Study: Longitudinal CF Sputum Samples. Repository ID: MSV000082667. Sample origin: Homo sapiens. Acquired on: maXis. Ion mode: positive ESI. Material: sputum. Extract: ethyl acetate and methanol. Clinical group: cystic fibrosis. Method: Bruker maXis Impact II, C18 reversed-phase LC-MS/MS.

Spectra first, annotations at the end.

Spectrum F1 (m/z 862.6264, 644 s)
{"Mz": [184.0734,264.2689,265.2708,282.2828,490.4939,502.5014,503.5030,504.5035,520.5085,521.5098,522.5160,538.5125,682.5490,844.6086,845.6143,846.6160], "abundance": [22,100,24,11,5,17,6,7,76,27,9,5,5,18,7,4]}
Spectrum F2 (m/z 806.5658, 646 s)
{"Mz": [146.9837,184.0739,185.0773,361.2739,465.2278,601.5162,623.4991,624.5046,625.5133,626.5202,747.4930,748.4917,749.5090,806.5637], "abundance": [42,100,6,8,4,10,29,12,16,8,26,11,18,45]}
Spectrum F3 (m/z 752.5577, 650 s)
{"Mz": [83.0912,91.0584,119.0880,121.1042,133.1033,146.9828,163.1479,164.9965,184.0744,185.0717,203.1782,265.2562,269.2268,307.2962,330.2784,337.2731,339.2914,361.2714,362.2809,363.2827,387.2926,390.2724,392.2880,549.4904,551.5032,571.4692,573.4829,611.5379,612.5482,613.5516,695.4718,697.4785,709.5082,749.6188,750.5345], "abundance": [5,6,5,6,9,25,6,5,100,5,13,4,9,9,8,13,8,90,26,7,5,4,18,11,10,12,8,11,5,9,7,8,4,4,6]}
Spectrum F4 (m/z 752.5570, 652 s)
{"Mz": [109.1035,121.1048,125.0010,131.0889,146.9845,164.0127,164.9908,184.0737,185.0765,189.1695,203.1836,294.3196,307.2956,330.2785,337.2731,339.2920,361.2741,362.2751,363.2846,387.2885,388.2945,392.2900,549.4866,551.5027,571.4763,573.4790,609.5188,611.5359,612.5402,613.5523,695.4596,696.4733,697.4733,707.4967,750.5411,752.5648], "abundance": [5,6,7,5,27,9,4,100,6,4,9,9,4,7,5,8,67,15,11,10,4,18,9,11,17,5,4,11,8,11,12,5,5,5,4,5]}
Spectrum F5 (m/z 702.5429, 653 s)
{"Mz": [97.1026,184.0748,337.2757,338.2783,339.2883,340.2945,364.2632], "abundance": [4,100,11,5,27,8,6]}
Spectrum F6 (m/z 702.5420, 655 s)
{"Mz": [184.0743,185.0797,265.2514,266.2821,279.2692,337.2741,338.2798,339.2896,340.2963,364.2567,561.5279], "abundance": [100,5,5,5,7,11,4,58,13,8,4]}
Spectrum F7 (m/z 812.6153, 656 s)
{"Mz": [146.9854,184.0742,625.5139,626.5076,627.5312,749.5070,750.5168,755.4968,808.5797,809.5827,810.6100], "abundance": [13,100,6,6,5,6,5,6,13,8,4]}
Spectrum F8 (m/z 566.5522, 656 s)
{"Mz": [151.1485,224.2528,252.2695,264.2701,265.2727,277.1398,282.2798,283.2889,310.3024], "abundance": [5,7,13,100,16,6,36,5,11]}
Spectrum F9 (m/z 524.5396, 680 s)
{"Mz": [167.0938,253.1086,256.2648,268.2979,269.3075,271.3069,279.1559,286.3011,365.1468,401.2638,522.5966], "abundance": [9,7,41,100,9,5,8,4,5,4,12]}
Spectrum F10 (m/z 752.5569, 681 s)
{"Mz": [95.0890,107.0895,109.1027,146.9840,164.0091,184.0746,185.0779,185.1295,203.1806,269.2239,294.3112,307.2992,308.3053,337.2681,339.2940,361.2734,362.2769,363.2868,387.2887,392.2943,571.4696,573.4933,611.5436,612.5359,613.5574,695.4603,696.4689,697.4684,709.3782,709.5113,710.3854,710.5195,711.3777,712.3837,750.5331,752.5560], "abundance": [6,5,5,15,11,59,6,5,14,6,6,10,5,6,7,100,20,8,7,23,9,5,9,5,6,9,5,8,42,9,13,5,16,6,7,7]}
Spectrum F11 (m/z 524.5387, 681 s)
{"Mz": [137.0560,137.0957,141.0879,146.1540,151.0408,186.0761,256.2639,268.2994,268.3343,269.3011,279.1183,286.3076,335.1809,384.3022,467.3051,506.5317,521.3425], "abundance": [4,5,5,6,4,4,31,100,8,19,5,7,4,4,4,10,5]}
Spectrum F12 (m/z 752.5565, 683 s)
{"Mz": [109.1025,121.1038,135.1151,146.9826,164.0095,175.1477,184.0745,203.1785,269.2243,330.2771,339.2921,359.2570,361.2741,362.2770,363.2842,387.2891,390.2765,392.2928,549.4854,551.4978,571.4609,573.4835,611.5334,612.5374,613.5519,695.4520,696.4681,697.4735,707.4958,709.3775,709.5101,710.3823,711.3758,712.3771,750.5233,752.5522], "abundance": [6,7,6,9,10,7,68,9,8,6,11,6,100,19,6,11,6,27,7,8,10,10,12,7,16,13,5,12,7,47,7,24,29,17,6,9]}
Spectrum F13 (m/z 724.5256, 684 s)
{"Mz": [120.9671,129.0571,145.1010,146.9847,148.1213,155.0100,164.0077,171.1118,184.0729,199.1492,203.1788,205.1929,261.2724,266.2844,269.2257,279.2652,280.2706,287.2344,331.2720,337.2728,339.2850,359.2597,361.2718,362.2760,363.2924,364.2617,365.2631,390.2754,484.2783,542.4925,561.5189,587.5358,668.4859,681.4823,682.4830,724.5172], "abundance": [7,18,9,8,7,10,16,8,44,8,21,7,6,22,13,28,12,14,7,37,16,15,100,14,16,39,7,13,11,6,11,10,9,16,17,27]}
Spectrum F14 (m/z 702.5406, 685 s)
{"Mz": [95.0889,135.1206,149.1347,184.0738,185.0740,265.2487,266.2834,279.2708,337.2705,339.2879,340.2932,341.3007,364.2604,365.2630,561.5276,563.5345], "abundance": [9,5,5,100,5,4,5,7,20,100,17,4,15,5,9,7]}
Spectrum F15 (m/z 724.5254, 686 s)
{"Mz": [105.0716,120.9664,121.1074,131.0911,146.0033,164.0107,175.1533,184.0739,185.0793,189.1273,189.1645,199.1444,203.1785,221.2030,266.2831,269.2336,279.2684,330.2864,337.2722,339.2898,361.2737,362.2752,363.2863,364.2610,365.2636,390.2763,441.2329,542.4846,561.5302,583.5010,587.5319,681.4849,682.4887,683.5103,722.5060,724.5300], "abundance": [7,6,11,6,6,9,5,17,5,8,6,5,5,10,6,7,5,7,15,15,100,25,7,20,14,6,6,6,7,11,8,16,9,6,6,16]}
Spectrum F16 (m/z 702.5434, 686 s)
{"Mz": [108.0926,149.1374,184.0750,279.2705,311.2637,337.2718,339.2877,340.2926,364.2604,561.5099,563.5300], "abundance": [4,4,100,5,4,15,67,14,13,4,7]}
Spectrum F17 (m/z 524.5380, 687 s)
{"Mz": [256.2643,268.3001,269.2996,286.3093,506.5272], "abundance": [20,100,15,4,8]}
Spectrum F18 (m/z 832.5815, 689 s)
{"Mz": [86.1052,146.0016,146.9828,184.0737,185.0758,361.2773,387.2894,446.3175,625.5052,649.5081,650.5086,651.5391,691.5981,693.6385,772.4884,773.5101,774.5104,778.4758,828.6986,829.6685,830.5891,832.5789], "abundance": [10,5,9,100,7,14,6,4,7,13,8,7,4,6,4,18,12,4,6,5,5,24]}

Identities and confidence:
F1 (862.6264): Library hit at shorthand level: Hex2Cer 18:1;O2/16:0 | C46H87NO13 | [M+H]+. Compound class: dihexosylceramide.
Peak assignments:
  520.5085 C34H66NO2+
  502.5014 C34H64NO+
  490.4939 C33H64NO+
  264.2689 C18H34N+
F2 (806.5658): Ion C46H81NO8P+, likely [M+H]+ of C46H80NO8P; structure open. Likely class: Glycerophospholipids.
Peak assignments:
  806.5637 C46H81NO8P+ precursor
  749.5090 C43H74O8P+ (loss of C3H7N)
  748.4917 C42H71NO8P+ (loss of C4H10)
  747.4930 C43H72O8P+ (loss of C3H9N)
  626.5202 C37H73NO4P+ (loss of C9H8O4)
  601.5162 C39H69O4+
  361.2739 C23H37O3+
  146.9837 C4H4O4P+
F3 (752.5577): Ion formula C43H79NO7P+; adduct and structure open. Likely class: Glycerophospholipids.
Peak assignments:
  709.5082 C41H74O7P+ (loss of C2H5N)
  613.5516 C41H73O3+ (loss of C2H6NO4P)
  612.5482 C37H75NO3P+ (loss of C6H4O4)
  611.5379 C41H71O3+ (loss of C2H8NO4P)
  571.4692 C37H63O4+ (loss of C6H16NO3P)
  551.5032 C35H67O4+
  392.2880 C20H43NO4P+
  390.2724 C20H41NO4P+
  361.2714 C23H37O3+
  337.2731 C21H37O3+
  330.2784 C22H36NO+
  307.2962 C21H39O+
  269.2268 C20H29+
  203.1782 C15H23+
  163.1479 C12H19+
  146.9828 C4H4O4P+
F4 (752.5570): Ion formula C43H79NO7P+; adduct and structure open. Likely class: Glycerophospholipids.
Peak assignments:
  752.5648 C43H79NO7P+ precursor
  707.4967 C41H72O7P+ (loss of C2H7N)
  613.5523 C41H73O3+ (loss of C2H6NO4P)
  611.5359 C41H71O3+ (loss of C2H8NO4P)
  551.5027 C35H67O4+
  549.4866 C35H65O4+
  392.2900 C20H43NO4P+
  387.2885 C25H39O3+
  361.2741 C23H37O3+
  337.2731 C21H37O3+
  330.2785 C22H36NO+
  146.9845 C4H4O4P+
F5 (702.5429): Ion formula C39H77NO7P+; adduct and structure open.
Peak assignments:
  339.2883 C21H39O3+
F6 (702.5420): Ion formula C39H77NO7P+; adduct and structure open. Likely class: Glycerophospholipids.
Peak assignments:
  561.5279 C37H69O3+ (loss of C2H8NO4P)
  364.2567 C18H39NO4P+
  339.2896 C21H39O3+
  337.2741 C21H37O3+
  279.2692 C19H35O+
  266.2821 C18H36N+
  265.2514 C18H33O+
F7 (812.6153): Ion C46H87NO8P+, likely [M+H]+ of C46H86NO8P; structure open. Likely class: Glycerophospholipids.
Peak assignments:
  627.5312 C41H71O4+ (loss of C5H16NO4P)
  626.5076 C33H73NO7P+ (loss of C13H14O)
  625.5139 C34H74O7P+ (loss of C12H13NO)
F8 (566.5522): [M+H]+ of Cer 18:1;O2/18:0, C36H71NO3 (rule-based lipid annotation).
Peak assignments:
  282.2798 C18H36NO+
  264.2701 C18H34N+
  252.2695 C17H34N+
  151.1485 C11H19+
F9 (524.5396): Ion C34H70NO2+, likely [M+H]+ of C34H69NO2; structure open.
Peak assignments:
  268.2979 C18H38N+
  256.2648 C16H34NO+
F10 (752.5569): Ion formula C43H79NO7P+; adduct and structure open. Likely class: Glycerophospholipids.
Peak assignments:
  752.5560 C43H79NO7P+ precursor
  709.5113 C41H74O7P+ (loss of C2H5N)
  613.5574 C41H73O3+ (loss of C2H6NO4P)
  612.5359 C40H70NO3+ (loss of C3H9O4P)
  611.5436 C41H71O3+ (loss of C2H8NO4P)
  571.4696 C37H63O4+ (loss of C6H16NO3P)
  387.2887 C25H39O3+
  363.2868 C23H39O3+
  361.2734 C23H37O3+
  307.2992 C21H39O+
  269.2239 C20H29+
  203.1806 C15H23+
  164.0091 C4H7NO4P+
  146.9840 C4H4O4P+
F11 (524.5387): Ion C34H70NO2+, likely [M+H]+ of C34H69NO2; structure open.
Peak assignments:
  506.5317 C34H68NO+ (loss of H2O)
  286.3076 C18H40NO+
  268.2994 C18H38N+
  256.2639 C16H34NO+
  146.1540 C8H20NO+
  137.0957 C9H13O+
Candidates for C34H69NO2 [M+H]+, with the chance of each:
  N-[(2S,3R)-3-hydroxyoctadecan-2-yl]hexadecanamide, CCCCCCCCCCCCCCCC(=O)NC(C)C(O)CCCCCCCCCCCCCCC: 0.11
  not listed: 0.89
F12 (752.5565): Ion formula C43H79NO7P+; adduct and structure open. Likely class: Glycerophospholipids.
Peak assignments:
  752.5522 C43H79NO7P+ precursor
  709.5101 C41H74O7P+ (loss of C2H5N)
  707.4958 C41H72O7P+ (loss of C2H7N)
  613.5519 C41H73O3+ (loss of C2H6NO4P)
  573.4835 C37H65O4+ (loss of C6H14NO3P)
  549.4854 C35H65O4+
  387.2891 C25H39O3+
  361.2741 C23H37O3+
  359.2570 C23H35O3+
  330.2771 C22H36NO+
  269.2243 C20H29+
  203.1785 C15H23+
  175.1477 C13H19+
  164.0095 C4H7NO4P+
  146.9826 C4H4O4P+
  135.1151 C10H15+
F13 (724.5256): Ion formula C41H75NO7P+; adduct and structure open. Likely class: Glycerophospholipids.
Peak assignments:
  724.5172 C41H75NO7P+ precursor
  682.4830 C38H69NO7P+ (loss of C3H6)
  681.4823 C39H70O7P+ (loss of C2H5N)
  587.5358 C39H71O3+ (loss of C2H4NO4P)
  542.4925 C36H64NO2+ (loss of C5H11O5P)
  484.2783 C25H43NO6P+
  361.2718 C23H37O3+
  337.2728 C21H37O3+
  287.2344 C20H31O+
  279.2652 C19H35O+
  269.2257 C20H29+
  266.2844 C18H36N+
  205.1929 C15H25+
  203.1788 C15H23+
  199.1492 C15H19+
  155.0100 C3H8O5P+
  146.9847 C4H4O4P+
  145.1010 C11H13+
  120.9671 C2H2O4P+
F14 (702.5406): Ion formula C39H77NO7P+; adduct and structure open. Likely class: Glycerophospholipids.
Peak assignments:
  561.5276 C37H69O3+ (loss of C2H8NO4P)
  339.2879 C21H39O3+
  337.2705 C21H37O3+
  266.2834 C18H36N+
F15 (724.5254): Ion formula C41H75NO7P+; adduct and structure open. Likely class: Glycerophospholipids.
Peak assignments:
  724.5300 C41H75NO7P+ precursor
  681.4849 C39H70O7P+ (loss of C2H5N)
  363.2863 C23H39O3+
  361.2737 C23H37O3+
  339.2898 C21H39O3+
  337.2722 C21H37O3+
  279.2684 C19H35O+
  266.2831 C18H36N+
  203.1785 C15H23+
  189.1645 C14H21+
  189.1273 C13H17O+
  164.0107 C4H7NO4P+
F16 (702.5434): Ion formula C39H77NO7P+; adduct and structure open. Likely class: Glycerophospholipids.
Peak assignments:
  339.2877 C21H39O3+
  337.2718 C21H37O3+
F17 (524.5380): Ion C34H70NO2+, likely [M+H]+ of C34H69NO2; structure open.
Peak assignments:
  506.5272 C34H68NO+ (loss of H2O)
  286.3093 C18H40NO+
  268.3001 C18H38N+
  256.2643 C16H34NO+
Candidates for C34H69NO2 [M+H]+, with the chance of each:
  N-[(2S,3R)-3-hydroxyoctadecan-2-yl]hexadecanamide, CCCCCCCCCCCCCCCC(=O)NC(C)C(O)CCCCCCCCCCCCCCC: 0.30
  not listed: 0.70
F18 (832.5815): Lipid PC 40:7 (C48H82NO8P, [M+H]+); chains and positions are not fixed.
Peak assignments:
  832.5789 C48H83NO8P+ precursor
  774.5104 C44H73NO8P+ (loss of C4H10)
  773.5101 C45H74O8P+ (loss of C3H9N)
  387.2894 C25H39O3+
  146.9828 C4H4O4P+
